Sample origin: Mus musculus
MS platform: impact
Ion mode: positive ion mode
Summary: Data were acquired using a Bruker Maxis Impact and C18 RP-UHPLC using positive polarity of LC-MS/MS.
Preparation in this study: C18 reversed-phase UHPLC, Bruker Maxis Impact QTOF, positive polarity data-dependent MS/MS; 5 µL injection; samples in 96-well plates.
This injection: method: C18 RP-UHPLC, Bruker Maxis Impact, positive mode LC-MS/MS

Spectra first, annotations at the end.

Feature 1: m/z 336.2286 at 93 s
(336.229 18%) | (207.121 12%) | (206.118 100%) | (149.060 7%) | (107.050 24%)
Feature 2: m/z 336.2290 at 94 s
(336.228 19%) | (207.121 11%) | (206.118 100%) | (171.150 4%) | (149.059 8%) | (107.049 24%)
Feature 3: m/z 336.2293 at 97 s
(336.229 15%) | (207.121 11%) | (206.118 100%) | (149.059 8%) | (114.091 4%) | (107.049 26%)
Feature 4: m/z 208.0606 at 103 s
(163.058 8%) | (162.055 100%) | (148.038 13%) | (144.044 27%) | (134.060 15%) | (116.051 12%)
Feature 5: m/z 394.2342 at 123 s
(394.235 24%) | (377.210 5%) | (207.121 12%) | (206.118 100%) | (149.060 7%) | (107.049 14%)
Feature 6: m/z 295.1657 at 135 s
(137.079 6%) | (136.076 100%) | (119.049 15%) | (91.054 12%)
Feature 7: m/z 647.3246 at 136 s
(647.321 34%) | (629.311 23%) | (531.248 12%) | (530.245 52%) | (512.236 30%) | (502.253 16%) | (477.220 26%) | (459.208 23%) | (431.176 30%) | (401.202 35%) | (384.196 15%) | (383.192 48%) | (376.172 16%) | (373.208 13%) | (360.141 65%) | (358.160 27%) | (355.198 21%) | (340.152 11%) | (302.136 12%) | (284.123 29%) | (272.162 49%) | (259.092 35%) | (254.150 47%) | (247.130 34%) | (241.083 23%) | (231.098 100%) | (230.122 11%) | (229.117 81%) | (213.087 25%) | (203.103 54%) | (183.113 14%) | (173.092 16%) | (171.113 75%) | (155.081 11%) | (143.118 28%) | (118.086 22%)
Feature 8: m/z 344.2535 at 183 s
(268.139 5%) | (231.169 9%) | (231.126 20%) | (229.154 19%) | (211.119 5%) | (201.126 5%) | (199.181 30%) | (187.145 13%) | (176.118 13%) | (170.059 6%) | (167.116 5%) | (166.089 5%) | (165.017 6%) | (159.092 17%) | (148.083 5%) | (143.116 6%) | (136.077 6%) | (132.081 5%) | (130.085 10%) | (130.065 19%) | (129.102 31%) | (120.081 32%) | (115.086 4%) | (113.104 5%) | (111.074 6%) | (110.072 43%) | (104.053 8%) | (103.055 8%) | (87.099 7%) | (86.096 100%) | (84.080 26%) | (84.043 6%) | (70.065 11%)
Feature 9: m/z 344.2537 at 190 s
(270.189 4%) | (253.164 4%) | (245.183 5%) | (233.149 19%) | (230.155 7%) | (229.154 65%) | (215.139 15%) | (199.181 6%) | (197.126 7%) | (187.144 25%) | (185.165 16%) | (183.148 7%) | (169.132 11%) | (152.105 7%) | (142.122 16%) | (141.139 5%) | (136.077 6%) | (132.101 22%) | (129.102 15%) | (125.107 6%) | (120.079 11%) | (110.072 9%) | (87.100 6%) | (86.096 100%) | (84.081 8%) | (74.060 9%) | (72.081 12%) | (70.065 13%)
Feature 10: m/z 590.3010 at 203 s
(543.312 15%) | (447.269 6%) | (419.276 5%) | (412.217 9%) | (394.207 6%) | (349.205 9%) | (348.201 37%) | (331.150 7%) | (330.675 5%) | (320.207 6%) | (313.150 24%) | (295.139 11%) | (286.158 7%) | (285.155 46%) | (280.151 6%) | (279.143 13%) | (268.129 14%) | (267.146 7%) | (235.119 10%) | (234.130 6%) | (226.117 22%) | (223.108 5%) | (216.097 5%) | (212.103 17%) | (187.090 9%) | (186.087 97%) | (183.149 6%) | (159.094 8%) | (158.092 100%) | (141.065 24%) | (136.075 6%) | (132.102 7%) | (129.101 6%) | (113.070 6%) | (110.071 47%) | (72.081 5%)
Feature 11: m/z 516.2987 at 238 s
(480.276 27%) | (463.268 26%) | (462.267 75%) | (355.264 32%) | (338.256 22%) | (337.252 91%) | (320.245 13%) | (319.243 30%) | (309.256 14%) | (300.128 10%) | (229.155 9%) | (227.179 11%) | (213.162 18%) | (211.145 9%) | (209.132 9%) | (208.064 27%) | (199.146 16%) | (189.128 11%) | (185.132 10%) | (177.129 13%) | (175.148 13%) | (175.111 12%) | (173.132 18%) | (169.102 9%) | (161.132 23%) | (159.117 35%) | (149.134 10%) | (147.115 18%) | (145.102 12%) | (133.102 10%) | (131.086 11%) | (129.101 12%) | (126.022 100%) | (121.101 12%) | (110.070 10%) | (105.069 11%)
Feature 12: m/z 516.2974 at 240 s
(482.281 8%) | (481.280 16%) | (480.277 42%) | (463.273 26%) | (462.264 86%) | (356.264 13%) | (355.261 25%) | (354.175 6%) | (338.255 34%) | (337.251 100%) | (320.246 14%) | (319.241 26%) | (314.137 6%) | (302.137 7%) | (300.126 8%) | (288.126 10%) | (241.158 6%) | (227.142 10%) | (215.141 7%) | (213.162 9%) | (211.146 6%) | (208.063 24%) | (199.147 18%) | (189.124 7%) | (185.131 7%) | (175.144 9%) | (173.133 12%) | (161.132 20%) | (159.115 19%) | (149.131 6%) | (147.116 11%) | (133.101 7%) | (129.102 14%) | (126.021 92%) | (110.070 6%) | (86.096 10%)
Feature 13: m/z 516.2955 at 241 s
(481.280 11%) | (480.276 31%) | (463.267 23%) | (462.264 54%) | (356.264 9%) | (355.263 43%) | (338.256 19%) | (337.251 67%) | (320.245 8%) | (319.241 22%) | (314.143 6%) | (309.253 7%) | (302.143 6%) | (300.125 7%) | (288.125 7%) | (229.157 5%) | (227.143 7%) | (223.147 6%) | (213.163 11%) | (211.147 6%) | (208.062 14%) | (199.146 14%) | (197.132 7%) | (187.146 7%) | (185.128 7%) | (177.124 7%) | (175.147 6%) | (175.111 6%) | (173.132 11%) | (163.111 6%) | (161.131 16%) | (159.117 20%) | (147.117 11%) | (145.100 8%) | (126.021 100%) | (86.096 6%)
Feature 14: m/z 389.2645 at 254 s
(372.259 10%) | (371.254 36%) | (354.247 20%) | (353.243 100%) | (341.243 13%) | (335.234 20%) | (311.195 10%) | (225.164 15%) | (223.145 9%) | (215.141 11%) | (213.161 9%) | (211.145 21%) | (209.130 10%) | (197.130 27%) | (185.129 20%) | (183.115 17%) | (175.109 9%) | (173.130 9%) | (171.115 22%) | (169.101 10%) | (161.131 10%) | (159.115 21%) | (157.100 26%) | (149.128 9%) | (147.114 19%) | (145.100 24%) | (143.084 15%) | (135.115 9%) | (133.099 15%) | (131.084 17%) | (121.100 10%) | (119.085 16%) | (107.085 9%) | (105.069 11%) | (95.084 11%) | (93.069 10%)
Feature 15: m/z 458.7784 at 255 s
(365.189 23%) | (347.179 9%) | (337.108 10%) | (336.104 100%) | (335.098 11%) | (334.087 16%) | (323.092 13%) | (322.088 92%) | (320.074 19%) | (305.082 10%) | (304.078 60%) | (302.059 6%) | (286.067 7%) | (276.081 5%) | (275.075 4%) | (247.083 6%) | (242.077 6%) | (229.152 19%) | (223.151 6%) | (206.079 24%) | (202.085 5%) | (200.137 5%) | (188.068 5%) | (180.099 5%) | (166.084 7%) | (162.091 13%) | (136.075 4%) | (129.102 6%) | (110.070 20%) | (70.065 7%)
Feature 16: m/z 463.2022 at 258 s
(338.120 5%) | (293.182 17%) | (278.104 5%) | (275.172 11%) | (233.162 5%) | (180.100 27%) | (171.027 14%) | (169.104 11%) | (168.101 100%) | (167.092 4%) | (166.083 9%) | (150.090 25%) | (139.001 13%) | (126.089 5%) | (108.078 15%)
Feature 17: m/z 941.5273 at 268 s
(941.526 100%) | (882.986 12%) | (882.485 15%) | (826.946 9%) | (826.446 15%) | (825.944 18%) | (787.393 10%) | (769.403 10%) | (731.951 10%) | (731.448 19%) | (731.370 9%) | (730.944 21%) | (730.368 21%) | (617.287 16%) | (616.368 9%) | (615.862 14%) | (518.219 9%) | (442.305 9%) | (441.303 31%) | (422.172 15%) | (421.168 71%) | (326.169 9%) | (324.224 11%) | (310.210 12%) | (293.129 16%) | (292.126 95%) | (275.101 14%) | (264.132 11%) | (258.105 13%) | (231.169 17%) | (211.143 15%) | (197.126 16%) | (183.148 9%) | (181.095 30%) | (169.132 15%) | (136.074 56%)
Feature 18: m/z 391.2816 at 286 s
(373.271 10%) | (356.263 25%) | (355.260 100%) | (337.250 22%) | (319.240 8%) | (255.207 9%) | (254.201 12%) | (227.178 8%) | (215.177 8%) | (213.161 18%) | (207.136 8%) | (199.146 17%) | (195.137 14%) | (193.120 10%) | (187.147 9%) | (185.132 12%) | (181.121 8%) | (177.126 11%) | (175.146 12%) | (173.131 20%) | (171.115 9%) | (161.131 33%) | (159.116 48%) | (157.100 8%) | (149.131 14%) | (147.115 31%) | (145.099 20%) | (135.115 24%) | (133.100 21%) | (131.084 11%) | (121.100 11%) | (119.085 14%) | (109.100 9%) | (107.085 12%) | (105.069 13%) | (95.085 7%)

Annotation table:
1 (336.2286): Likely formula C18H29N3O3 ([M+H]+, ion C18H30N3O3+). Likely class: Phenols.
Fragment ions: m/z 336.229 C18H30N3O3+ (precursor) | m/z 206.118 C12H16NO2+ (loss of C6H14N2O) | m/z 149.060 C9H9O2+ (loss of C9H21N3O) | m/z 107.050 C7H7O+
Candidates for C18H29N3O3 [M+H]+, with the chance of each: CC(=O)NCCCCNCCCNC(=O)CCc1ccc(O)cc1 (in silico) (0.22) | other (0.78)
2 (336.2290): Likely formula C18H29N3O3 ([M+H]+, ion C18H30N3O3+).
Fragment ions: m/z 336.228 C18H30N3O3+ (precursor) | m/z 206.118 C12H16NO2+ (loss of C6H14N2O) | m/z 171.150 C9H19N2O+ (loss of C9H11NO2) | m/z 149.059 C9H9O2+ (loss of C9H21N3O) | m/z 107.049 C7H7O+
Candidates for C18H29N3O3 [M+H]+, with the chance of each: CC(=O)NCCCCNCCCNC(=O)CCc1ccc(O)cc1 (in silico) (0.22) | other (0.78)
3 (336.2293): Likely formula C18H29N3O3 ([M+H]+, ion C18H30N3O3+).
Fragment ions: m/z 336.229 C18H30N3O3+ (precursor) | m/z 206.118 C12H16NO2+ (loss of C6H14N2O) | m/z 149.059 C9H9O2+ (loss of C9H21N3O) | m/z 114.091 C6H12NO+ | m/z 107.049 C7H7O+
Candidates for C18H29N3O3 [M+H]+, with the chance of each: CC(=O)NCCCCNCCCNC(=O)CCc1ccc(O)cc1 (in silico) (0.22) | other (0.78)
4 (208.0606): Likely formula C10H9NO4 ([M+H]+, ion C10H10NO4+).
Fragment ions: m/z 162.055 C9H8NO2+ (loss of CH2O2) | m/z 148.038 C8H6NO2+ (loss of C2H4O2) | m/z 144.044 C9H6NO+ (loss of CH2O2 + H2O) | m/z 134.060 C8H8NO+ (loss of C2H2O3)
Candidates for C10H9NO4 [M+H]+, with the chance of each: 2-(7-hydroxy-2-oxo-1,3-dihydroindol-3-yl)acetic acid, O=C(O)CC1C(=O)Nc2c(O)cccc21 (0.14) | 2-(6-hydroxy-2-oxo-1,3-dihydroindol-3-yl)acetic acid, O=C(O)CC1C(=O)Nc2cc(O)ccc21 (0.05) | 2-(5-hydroxy-2-oxo-1,3-dihydroindol-3-yl)acetic acid, O=C(O)CC1C(=O)Nc2ccc(O)cc21 (in silico) (0.03) | other (0.78)
5 (394.2342): Likely formula C20H31N3O5 ([M+H]+, ion C20H32N3O5+).
Fragment ions: m/z 394.235 C20H32N3O5+ (precursor) | m/z 206.118 C12H16NO2+ (loss of C8H16N2O3) | m/z 149.060 C9H9O2+ | m/z 107.049 C7H7O+
Candidates for C20H31N3O5 [M+H]+, with the chance of each: O=C(O)CCC(=O)NCCCCNCCCNC(=O)CCc1ccc(O)cc1 (in silico) (0.23) | other (0.77)
6 (295.1657): Level 2: H-Tyr-Leu-OH | C15H22N2O4 | [M+H]+ | CC(C)CC(NC(=O)C(N)Cc1ccc(O)cc1)C(=O)O Could also be H-Tyr-Ile-OH (CCC(C)C(NC(=O)C(N)Cc1ccc(O)cc1)C(=O)O).
Fragment ions: m/z 136.076 C8H10NO+ (loss of C7H13NO3) | m/z 119.049 C8H7O+ (loss of C7H16N2O3) | m/z 91.054 C7H7+
7 (647.3246): Likely formula C27H46N6O12 ([M+H]+, ion C27H47N6O12+).
Fragment ions: m/z 647.321 C27H47N6O12+ (precursor) | m/z 629.311 C27H45N6O11+ (loss of H2O) | m/z 530.245 C22H36N5O10+ (loss of C5H11NO2) | m/z 431.176 C17H27N4O9+ | m/z 360.141 C14H22N3O8+ | m/z 358.160 C15H24N3O7+ | m/z 272.162 C17H22NO2+ | m/z 183.113 C9H15N2O2+ | m/z 173.092 C7H13N2O3+ | m/z 171.113 C8H15N2O2+ | m/z 155.081 C7H11N2O2+ | m/z 143.118 C7H15N2O+ | m/z 118.086 C5H12NO2+
8 (344.2535): Likely formula C17H33N3O4 ([M+H]+, ion C17H34N3O4+).
Fragment ions: m/z 231.169 C11H23N2O3+ (loss of C6H11NO) | m/z 229.154 C11H21N2O3+ (loss of C6H13NO) | m/z 201.126 C14H17O+ (loss of C3H17N3O3) | m/z 187.145 C14H19+ (loss of C3H15N3O4) | m/z 170.059 C11H8NO+ (loss of C6H26N2O3) | m/z 167.116 C9H15N2O+ (loss of C8H19NO3) | m/z 165.017 C8H5O4+ (loss of C9H29N3) | m/z 159.092 C10H11N2+ (loss of C7H23NO4) | m/z 143.116 C7H15N2O+ | m/z 132.081 C9H10N+ | m/z 130.085 C6H12NO2+ | m/z 130.065 C9H8N+ | m/z 115.086 C5H11N2O+ | m/z 86.096 C5H12N+ | m/z 84.080 C5H10N+ | m/z 84.043 C4H6NO+ | m/z 70.065 C4H8N+
9 (344.2537): Likely formula C17H33N3O4 ([M+H]+, ion C17H34N3O4+).
Fragment ions: m/z 245.183 C12H25N2O3+ (loss of C5H9NO) | m/z 233.149 C10H21N2O4+ (loss of C7H13N) | m/z 229.154 C11H21N2O3+ (loss of C6H13NO) | m/z 199.181 C11H23N2O+ (loss of C6H11NO3) | m/z 197.126 C10H17N2O2+ (loss of C7H17NO2) | m/z 187.144 C9H19N2O2+ (loss of C8H15NO2) | m/z 185.165 C10H21N2O+ (loss of C7H13NO3) | m/z 183.148 C10H19N2O+ (loss of C7H15NO3) | m/z 169.132 C9H17N2O+ (loss of C8H17NO3) | m/z 152.105 C9H14NO+ (loss of C8H20N2O3) | m/z 142.122 C8H16NO+ | m/z 141.139 C8H17N2+ | m/z 132.101 C6H14NO2+ | m/z 125.107 C7H13N2+ | m/z 86.096 C5H12N+ | m/z 84.081 C5H10N+ | m/z 74.060 C3H8NO+ | m/z 72.081 C4H10N+ | m/z 70.065 C4H8N+
10 (590.3010): Unassigned.
11 (516.2987): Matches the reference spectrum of taurohyocholic acid. Formula C26H45NO7S, ion [M+H]+, structure CC(CCC(=O)NCCS(=O)(=O)O)C1CCC2C3C(O)C(O)C4CC(O)CCC4(C)C3CCC12C.
Fragment ions: m/z 480.276 C26H42NO5S+ (loss of 2 H2O) | m/z 462.267 C26H40NO4S+ (loss of 3 H2O) | m/z 229.155 C16H21O+ | m/z 213.162 C16H21+ | m/z 211.145 C16H19+ | m/z 208.064 C7H14NO4S+ (*C(C)CCC(=O)NCCS(=O)(=O)O) | m/z 199.146 C15H19+ | m/z 177.129 C9H21OS+ | m/z 175.148 C13H19+ | m/z 175.111 C12H15O+ | m/z 173.132 C13H17+ | m/z 161.132 C12H17+ | m/z 159.117 C12H15+ | m/z 147.115 C11H15+ | m/z 145.102 C8H17S+ | m/z 133.102 C7H17S+ | m/z 126.022 C2H8NO3S+ | m/z 121.101 C9H13+
12 (516.2974): C26H45NO7S, seen as [M+H]+. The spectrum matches taurohyocholic acid, CC(CCC(=O)NCCS(=O)(=O)O)C1CCC2C3C(O)C(O)C4CC(O)CCC4(C)C3CCC12C (MSI level 2).
Fragment ions: m/z 480.277 C26H42NO5S+ (loss of 2 H2O) | m/z 462.264 C26H40NO4S+ (loss of 3 H2O) | m/z 302.137 C14H24NO4S+ | m/z 300.126 C14H22NO4S+ | m/z 288.126 C13H22NO4S+ | m/z 227.142 C16H19O+ | m/z 215.141 C15H19O+ | m/z 213.162 C16H21+ | m/z 211.146 C16H19+ | m/z 208.063 C7H14NO4S+ (*C(C)CCC(=O)NCCS(=O)(=O)O) | m/z 199.147 C15H19+ | m/z 189.124 C13H17O+ | m/z 185.131 C14H17+ | m/z 161.132 C12H17+ | m/z 159.115 C12H15+ | m/z 149.131 C11H17+ | m/z 147.116 C11H15+ | m/z 133.101 C10H13+ | m/z 126.021 C2H8NO3S+
13 (516.2955): Likely formula C26H45NO7S ([M+H]+, ion C26H46NO7S+).
Fragment ions: m/z 480.276 C26H42NO5S+ (loss of 2 H2O) | m/z 462.264 C26H40NO4S+ (loss of 3 H2O) | m/z 314.143 C15H24NO4S+ | m/z 309.253 C23H33+ | m/z 302.143 C14H24NO4S+ | m/z 300.125 C14H22NO4S+ | m/z 288.125 C13H22NO4S+ | m/z 229.157 C16H21O+ | m/z 223.147 C17H19+ | m/z 213.163 C16H21+ | m/z 211.147 C16H19+ | m/z 208.062 C7H14NO4S+ | m/z 199.146 C15H19+ | m/z 187.146 C14H19+ | m/z 177.124 C12H17O+ | m/z 175.147 C13H19+ | m/z 175.111 C12H15O+ | m/z 173.132 C13H17+ | m/z 163.111 C11H15O+ | m/z 161.131 C12H17+ | m/z 159.117 C12H15+ | m/z 147.117 C11H15+ | m/z 145.100 C11H13+ | m/z 126.021 C2H8NO3S+ | m/z 86.096 C5H12N+
Candidates for C26H45NO7S [M+H]+, with the chance of each: taurohyocholic acid, CC(CCC(=O)NCCS(=O)(=O)O)C1CCC2C3C(O)C(O)C4CC(O)CCC4(C)C3CCC12C (0.30) | CC(CCC(=O)NCCS(=O)(=O)O)C1CCC2C3(O)CCC4CC(O)CCC4(C)C3CC(O)C12C (0.05) | CC(CCC(=O)NCCS(=O)(=O)O)C1CCC2C3CC(O)C4CC(O)CCC4(C)C3CC(O)C12C (0.03) | other (0.62)
14 (389.2645): Level 3: related to the [M+H-H2O]+ ion of Cygnocholic acid, CC(CCC(=O)O)C1CC(O)C2C3C(O)CC4CC(O)CCC4(C)C3CCC12C, with -H2 (-2.0157 Da). That gives C24H37O4+. The link is tentative.
Fragment ions: m/z 371.254 C24H35O3+ (loss of H2O) | m/z 353.243 C24H33O2+ (loss of 2 H2O) | m/z 335.234 C24H31O+ (loss of 3 H2O) | m/z 225.164 C17H21+ (loss of C7H16O4) | m/z 213.161 C16H21+ (loss of C8H16O4) | m/z 211.145 C16H19+ (loss of C8H18O4) | m/z 209.130 C16H17+ (loss of C8H20O4) | m/z 197.130 C15H17+ (loss of C9H20O4) | m/z 183.115 C14H15+ | m/z 173.130 C13H17+ | m/z 171.115 C13H15+ | m/z 169.101 C13H13+ | m/z 161.131 C12H17+ | m/z 159.115 C12H15+ | m/z 157.100 C12H13+ | m/z 147.114 C11H15+ | m/z 145.100 C11H13+ | m/z 143.084 C11H11+ | m/z 135.115 C10H15+ | m/z 133.099 C10H13+ | m/z 131.084 C10H11+ | m/z 121.100 C9H13+ | m/z 119.085 C9H11+ | m/z 107.085 C8H11+ | m/z 105.069 C8H9+ | m/z 95.084 C7H11+ | m/z 93.069 C7H9+
15 (458.7784): Not annotated.
16 (463.2022): Unknown.
17 (941.5273): No confident match or formula.
18 (391.2816): Likely formula C24H38O4 ([M+H]+, ion C24H39O4+).
Fragment ions: m/z 373.271 C24H37O3+ (loss of H2O) | m/z 355.260 C24H35O2+ (loss of 2 H2O) | m/z 337.250 C24H33O+ (loss of 3 H2O) | m/z 319.240 C24H31+ (loss of H8O4) | m/z 255.207 C19H27+ (loss of C5H12O4) | m/z 227.178 C17H23+ (loss of C7H16O4) | m/z 215.177 C16H23+ (loss of C8H16O4) | m/z 213.161 C16H21+ (loss of C8H18O4) | m/z 207.136 C13H19O2+ (loss of C11H20O2) | m/z 199.146 C15H19+ (loss of C9H20O4) | m/z 195.137 C12H19O2+ (loss of C12H20O2) | m/z 193.120 C12H17O2+ (loss of C12H22O2) | m/z 187.147 C14H19+ | m/z 185.132 C14H17+ | m/z 181.121 C11H17O2+ | m/z 177.126 C12H17O+ | m/z 175.146 C13H19+ | m/z 173.131 C13H17+ | m/z 171.115 C13H15+ | m/z 161.131 C12H17+ | m/z 159.116 C12H15+ | m/z 157.100 C12H13+ | m/z 149.131 C11H17+ | m/z 147.115 C11H15+ | m/z 145.099 C11H13+ | m/z 135.115 C10H15+ | m/z 133.100 C10H13+ | m/z 131.084 C10H11+ | m/z 121.100 C9H13+ | m/z 119.085 C9H11+ | m/z 109.100 C8H13+ | m/z 107.085 C8H11+ | m/z 105.069 C8H9+ | m/z 95.085 C7H11+
Candidates, with the chance of each: CC(CCC(=O)O)C1CCC2C3CC(=O)C4CC(O)CCC4(C)C3CCC12C as [M+H]+ (0.16) | 3beta,7beta-Dihydroxychol-5-en-24-oic Acid, CC(CCC(=O)O)C1CCC2C3C(O)C=C4CC(O)CCC4(C)C3CCC12C as [M+H]+ (0.06) | Muricholic acid, CC(CCC(=O)O)C1CCC2C3C(O)C(O)C4CC(O)CCC4(C)C3CCC12C as [M+H-H2O]+ (0.04) | 12alpha-hydroxy-3-oxo-5beta-cholan-24-oate, CC(CCC(=O)O)C1CCC2C3CCC4CC(=O)CCC4(C)C3CC(O)C12C as [M+H]+ (0.04) | other (0.70)
